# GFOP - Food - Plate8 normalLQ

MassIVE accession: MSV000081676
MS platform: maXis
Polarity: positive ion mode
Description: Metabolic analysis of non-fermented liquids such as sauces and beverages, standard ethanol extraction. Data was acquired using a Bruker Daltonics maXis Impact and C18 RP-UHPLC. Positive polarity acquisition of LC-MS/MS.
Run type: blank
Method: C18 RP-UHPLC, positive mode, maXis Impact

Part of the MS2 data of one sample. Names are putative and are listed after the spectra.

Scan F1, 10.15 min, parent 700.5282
95.0849 5 C7H11+
109.1013 8 C8H13+
121.1021 5 C9H13+
123.1175 5 C9H15+
135.1168 6 C10H15+
184.0735 95
265.2530 5 C18H33O+
266.2839 4 C18H36N+
279.2694 9 C19H35O+
308.2957 3
311.2598 7
337.2733 91 C21H37O3+
338.2763 23
339.2893 21 C21H39O3+
340.2900 4
364.2621 13
559.5076 11 C37H67O3+
560.5126 7
563.5033 100 C36H67O4+
564.5067 23
601.5187 9 C39H69O4+ loss of H6NO3P
602.5189 4
Scan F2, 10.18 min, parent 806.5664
86.0974 3
133.0868 1
146.9818 34
164.9911 3
184.0734 100
185.0763 6
200.2385 3
207.0534 2
264.2704 2
278.2833 3
467.2528 1
601.5189 13 C39H69O4+
602.5206 5
603.5296 2
623.5001 26
624.5052 11
625.5087 4
627.5314 2
747.4965 28 C43H72O8P+ loss of C3H9N
748.4985 13
749.4939 3
806.5654 46 C46H81NO8P+ precursor
Scan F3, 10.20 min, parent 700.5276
81.0720 3
95.0878 3
109.1019 4 C8H13+
121.1013 3
123.1179 3
184.0735 45
263.2367 4 C18H31O+
266.2839 6 C18H36N+
279.2681 10 C19H35O+
306.2800 3
311.2566 4
337.2741 100 C21H37O3+
338.2769 25
339.2881 16 C21H39O3+
340.2932 4
364.2619 15
365.2669 4
559.5098 9 C37H67O3+
560.5118 4
563.5048 45 C36H67O4+
564.5054 9
601.5203 6 C39H69O4+ loss of H6NO3P
Scan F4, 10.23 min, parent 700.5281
95.0871 3
109.1022 3
121.1015 3
123.1181 3
135.1170 3
184.0734 29
263.2375 4 C18H31O+
266.2837 6 C18H36N+
279.2687 10 C19H35O+
280.2712 3
306.2786 3
337.2740 100 C21H37O3+
338.2782 24
339.2889 13 C21H39O3+
340.2946 2
364.2610 15 C18H39NO4P+
365.2647 3
559.5086 10 C37H67O3+
560.5123 4
563.5042 24 C36H67O4+
564.5067 6
601.5196 3
Scan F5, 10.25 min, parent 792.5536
95.0868 3
117.0706 3
131.0859 3
133.0966 3
159.1181 2
184.0733 92
185.0777 19
186.0778 16
187.0797 4
221.0674 6
267.2712 3
339.2937 3
341.3048 5 C21H41O3+
354.2773 3
385.2776 5
603.5276 4
651.5342 100 C43H71O4+
652.5372 53
653.5420 16
654.5419 3
788.5903 3
789.6126 4
Scan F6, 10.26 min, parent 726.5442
83.0877 1
95.0851 2
109.1019 2
121.1028 2
123.1183 1
135.1173 3
184.0734 50
185.0755 3
186.0767 3
251.2379 3
265.2525 3
294.2791 2
306.2799 2
325.2739 2
337.2730 12 C21H37O3+
338.2770 3
339.2896 3
585.5234 5 C39H69O3+
586.5274 2
589.5184 100 C38H69O4+
590.5229 25
723.5690 1
Scan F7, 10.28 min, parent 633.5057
71.0864 1 C5H11+
97.1026 1
211.2085 2
239.2413 2
309.2789 1 C20H37O2+
327.2498 2 C17H36NaO4+
355.2837 14
356.2885 4
357.2896 1
377.2676 6 C21H38NaO4+
378.2684 1
383.3155 7 C23H43O4+
384.3177 4
405.2996 5 C23H42NaO4+
406.3012 2
433.3270 1 C25H46NaO4+
523.4686 13 C31H64NaO4+
524.4723 4
525.4786 1
545.4537 5
546.4526 2
633.5071 100 C37H70NaO6+ precursor
Scan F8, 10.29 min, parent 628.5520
95.0845 5 C7H11+
109.1031 5
137.1304 3
211.2049 14 C14H27O+
239.2366 7 C16H31O+
240.2452 3
327.2492 7
328.2548 3
355.2844 100 C21H39O4+
356.2866 19
377.2688 3
383.3159 67 C23H43O4+
384.3205 15
385.3248 3
411.3469 6 C25H47O4+
523.4746 46
524.4727 15
525.4810 3
545.4549 4
Scan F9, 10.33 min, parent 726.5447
95.0861 5 C7H11+
109.1013 5 C8H13+
121.1005 4
123.1169 4 C9H15+
135.1172 4
184.0732 58
185.0766 5
186.0774 3
251.2366 3
263.2365 3
265.2522 4 C18H33O+
292.2982 4
305.2846 3
306.2810 4
337.2737 65 C21H37O3+
338.2766 16
339.2873 10
390.2759 11 C20H41NO4P+
585.5255 11 C39H69O3+
586.5255 5
589.5196 100 C38H69O4+
590.5211 26
Scan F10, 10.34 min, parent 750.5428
85.1026 5
95.0854 3
119.0864 4
121.1012 4 C9H13+
184.0732 100
185.0762 11
294.3150 3
307.2986 8 C21H39O+
328.2660 3
356.2935 3
359.2575 46 C23H35O3+
360.2605 7
361.2689 4
387.2867 11
392.2915 12 C20H43NO4P+
609.5254 7 C41H69O3+
610.5361 3
611.5390 60 C41H71O3+
612.5414 23
613.5416 4
747.5719 6
748.5829 3
Scan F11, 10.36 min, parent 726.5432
95.0873 4
109.1022 6
121.1019 4
123.1168 3
135.1169 4
184.0733 53
185.0787 3
263.2386 6
265.2518 4
292.3009 4 C20H38N+
305.2830 4 C21H37O+
306.2794 6 C20H36NO+
337.2735 100 C21H37O3+
338.2777 18
339.2879 13 C21H39O3+
390.2778 16
391.2801 3
585.5228 11 C39H69O3+
586.5267 6
589.5193 78 C38H69O4+
590.5237 18
601.5256 2
Scan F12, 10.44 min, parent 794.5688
91.0548 3
95.0852 2
109.1006 1
149.1343 1
151.1477 2
184.0741 24
203.1762 2
221.0692 5
265.2530 6 C18H33O+
339.2874 7 C21H39O3+
358.3058 4
359.3155 2
389.3094 4
601.5201 1
620.6323 1
651.5342 9
652.5403 4
653.3967 2
653.5504 100 C43H73O4+
654.5547 46
655.5577 11
794.5794 2
Scan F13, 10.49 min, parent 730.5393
81.0712 1
86.0979 1
95.0861 2
109.1013 3
123.1165 2
125.0011 2
133.1029 1
184.0735 100
185.0763 6
253.2534 2
263.2379 3
306.2802 4
327.2901 1
337.2741 9 C21H37O3+
338.2770 10
339.2856 3
340.2928 1
390.2760 1
586.5240 2
589.5203 68 C38H69O4+
590.5217 31
591.5239 5
Scan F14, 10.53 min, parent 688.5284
86.1002 3
91.0561 3
121.0995 6
125.0014 3
184.0732 69
247.2428 3
252.2657 7
265.2533 13 C18H33O+
266.2585 4
308.2924 5
311.2628 4
339.2892 100 C21H39O3+
340.2934 26
350.2441 12 C17H37NO4P+
351.2506 6
424.2882 3
547.5020 6
548.5149 4 C32H71NO3P+
549.4860 6 C35H65O4+
685.5359 18
686.5383 8
Scan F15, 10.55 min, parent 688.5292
97.0663 3
97.1022 4
109.1030 4
123.1172 3
135.1170 4
149.1342 3
184.0738 47
185.0777 4
247.2383 3
252.2689 4 C17H34N+
265.2533 12 C18H33O+
311.2551 3
339.2372 3
339.2903 100 C21H39O3+
340.2942 30
350.2444 13 C17H37NO4P+
351.2502 3
547.5089 8 C36H67O3+
548.5123 4
549.4965 4
685.5367 15
686.5470 8
Scan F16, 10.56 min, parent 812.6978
184.0737 41
185.0762 4
200.2376 9 C13H30N+
252.2678 9 C17H34N+
264.2685 100 C18H34N+
265.2718 17
278.2846 3
282.2793 14 C18H36NO+
283.2798 4
292.3004 5 C20H38N+
368.3868 3
614.6246 9 C42H80NO+
615.6315 3
616.6381 4
627.5363 4
632.6357 23 C42H82NO2+
633.6385 11
794.6854 14 C48H92NO7+ loss of H2O
795.6897 10
796.6951 2
809.5892 5
810.6010 2
Scan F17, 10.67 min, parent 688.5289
81.0695 4
107.0866 3
121.1016 3
184.0732 35
185.0758 2
247.2427 3
252.2677 7 C17H34N+
265.2526 17 C18H33O+
266.2564 3
308.2881 3
311.2573 3
339.2895 100 C21H39O3+
340.2936 20
350.2440 11 C17H37NO4P+
351.2503 3
547.5079 9 C36H67O3+
548.5185 5 C32H71NO3P+
549.4928 3
551.5089 4
685.5366 16
686.5424 12
688.5382 4
Scan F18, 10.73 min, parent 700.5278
95.0858 8 C7H11+
135.1149 5
137.1315 5 C10H17+
184.0744 27
263.2381 9 C18H31O+
265.2513 5 C18H33O+
279.2685 10 C19H35O+
285.2428 5 C17H33O3+
313.2718 8
337.2742 100 C21H37O3+
338.2773 25
339.2948 10
355.2839 11 C21H39O4+
364.2615 15
523.4740 13 C33H63O4+
524.4752 10
559.5087 10 C37H67O3+
561.5253 18 C37H69O3+
562.5339 5
563.5154 5 C33H72O4P+
601.5187 38 C39H69O4+ loss of H6NO3P
602.5255 12 C35H73NO4P+ loss of C4H2O3
Scan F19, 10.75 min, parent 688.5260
121.1008 5 C9H13+
135.1166 7 C10H15+
149.1317 4 C11H17+
184.0735 40
252.2668 5
261.2219 6 C18H29O+
265.2525 14 C18H33O+
266.2564 5
311.2616 7
339.2893 100 C21H39O3+
340.2949 30
350.2452 16 C17H37NO4P+
351.2500 4
381.3021 4
383.3179 6
411.3477 7 C25H47O4+
424.2814 4
547.5040 5
551.5012 5 C35H67O4+
575.5028 5 C37H67O4+
685.5363 81
686.5399 50
Scan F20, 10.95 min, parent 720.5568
95.0849 2
109.1013 2
124.9992 2
155.1447 3
184.0737 100
185.0752 6
309.3008 2
313.2655 4
335.2641 2
337.2784 3
339.2930 2
381.3035 2
383.3142 3
407.3192 2
453.3911 2
467.4079 2
575.5069 3
576.5069 4
577.5180 34 C37H69O4+
578.5259 15 C33H73NO4P+
579.5290 3
720.5472 9 C39H79NO8P+ precursor
Scan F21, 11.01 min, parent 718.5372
83.0864 3
95.0876 3
109.1029 2
135.1175 3
184.0731 100
185.0779 5
239.2380 6 C16H31O+
265.2528 6 C18H33O+
282.2771 3
308.2932 5 C20H38NO+
313.2728 3
337.2736 4 C21H37O3+
338.2768 4
339.2922 3
340.2922 2
575.5042 9 C37H67O4+
576.5103 4
577.5215 83 C37H69O4+
578.5209 36
579.5241 7
716.5020 2
716.5695 2
Scan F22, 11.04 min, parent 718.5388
95.0872 2
109.1006 5 C8H13+
121.1009 2
184.0737 60
185.0752 4
239.2350 3
247.2400 2
265.2524 4 C18H33O+
282.2767 2
308.2962 4 C20H38NO+
313.2735 2
337.2770 3
338.2749 4
339.2887 4 C21H39O3+
575.5067 6
576.4991 2
577.5190 100 C37H69O4+
578.5225 42
579.5245 10
580.5384 2
599.4926 1
715.5784 2
Scan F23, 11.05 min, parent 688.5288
81.0715 8
95.0857 15 C7H11+
137.1327 9 C10H17+
184.0764 18
261.2196 23
265.2510 14 C18H33O+
313.2708 10
325.2735 19 C20H37O3+
339.2884 100 C21H39O3+
340.2923 30
350.2483 22 C24H32NO+
407.3172 13 C25H43O4+
411.3505 22
433.3354 10
527.4907 9
547.5048 9
551.5029 72 C35H67O4+
552.5043 13
601.5241 13
602.5228 8
685.5391 79
686.5417 56
Scan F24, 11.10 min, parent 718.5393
95.0863 2
97.1011 2
109.1005 3
123.1193 2
135.1185 3
137.1312 2
151.1490 2
184.0733 39
185.0777 2
239.2373 6 C16H31O+
247.2414 2
265.2529 6 C18H33O+
282.2808 2
308.2924 4
313.2720 4
337.2755 2
338.2775 2
339.2863 4
575.5056 3
577.5192 100 C37H69O4+
578.5215 46
579.5297 8
Scan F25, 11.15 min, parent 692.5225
85.1025 5
184.0753 23
239.2343 8
282.2789 7 C18H36NO+
313.2722 5 C19H37O3+
339.2908 11 C21H39O3+
340.2934 11
369.3067 4
411.3463 4
551.5029 100 C35H67O4+
552.5065 38
553.5143 8
575.4958 5
601.5212 5
689.5648 11
690.5364 4
690.5751 5

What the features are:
F1 (700.5282): Composition C39H75NO7P+; not identified further. Likely class: Glycerophospholipids.
F2 (806.5664): Likely formula C46H80NO8P ([M+H]+, ion C46H81NO8P+).
F3 (700.5276): Composition C39H75NO7P+; not identified further.
F4 (700.5281): Composition C39H75NO7P+; not identified further.
F5 (792.5536): Composition C45H79NO8P+; not identified further.
F6 (726.5442): Composition C41H77NO7P+; not identified further. Likely class: Glycerophospholipids.
F7 (633.5057): Likely formula C37H70O6 ([M+Na]+, ion C37H70NaO6+).
F8 (628.5520): Composition C37H74NO6+; not identified further.
F9 (726.5447): Composition C41H77NO7P+; not identified further. Likely class: Glycerophospholipids.
F10 (750.5428): Composition C43H77NO7P+; not identified further.
F11 (726.5432): Composition C41H77NO7P+; not identified further. Likely class: Glycerophospholipids.
F12 (794.5688): Composition C45H81NO8P+; not identified further.
F13 (730.5393): Composition C40H77NO8P+; not identified further. Likely class: Glycerophospholipids.
F14 (688.5284): Composition C38H75NO7P+; not identified further.
F15 (688.5292): Composition C38H75NO7P+; not identified further.
F16 (812.6978): [M+H]+ of HexCer 18:1;O2/24:0, C48H93NO8 (rule-based lipid annotation).
F17 (688.5289): Composition C38H75NO7P+; not identified further.
F18 (700.5278): Composition C39H75NO7P+; not identified further.
F19 (688.5260): Composition C38H75NO7P+; not identified further. Likely class: Glycerophospholipids.
F20 (720.5568): Fragments are those of a phosphatidylcholine. Mass fits PC 31:0, C39H78NO8P, as [M+H]+.
F21 (718.5372): Composition C39H77NO8P+; not identified further.
F22 (718.5388): Composition C39H77NO8P+; not identified further.
F23 (688.5288): Composition C38H75NO7P+; not identified further.
F24 (718.5393): Composition C39H77NO8P+; not identified further.
F25 (692.5225): Precursor ion composition C37H75NO8P+; no structure assigned.
